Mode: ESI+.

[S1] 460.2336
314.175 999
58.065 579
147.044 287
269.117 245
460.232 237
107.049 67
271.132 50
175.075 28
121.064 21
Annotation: The ion is C25H34NO7+.
Possible structures for C25H34NO7 [M]+ (probability): COc1cc2c(cc1OC1OC(C)C(O)C(O)C1O)C(Cc1ccc(O)cc1)[N+](C)(C)CC2 (in silico) 0.12 | COc1cc2c(cc1O)C(Cc1ccc(OC3OC(C)C(O)C(O)C3O)cc1)[N+](C)(C)CC2 (in silico) 0.04 | not listed 0.84

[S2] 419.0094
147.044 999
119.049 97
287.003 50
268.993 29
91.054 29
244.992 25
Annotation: Level 4: C14H11O15+.

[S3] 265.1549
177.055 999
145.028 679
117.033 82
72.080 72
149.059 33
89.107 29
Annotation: [M+H]+ of C14H20N2O3: Feruloylputrescine, COc1cc(C=CC(=O)NCCCCN)ccc1O. Class: Cinnamic acids and derivatives.
Possible structures for C14H20N2O3 [M+H]+ (probability): Feruloylputrescine, COc1cc(C=CC(=O)NCCCCN)ccc1O 0.95 | not listed 0.05
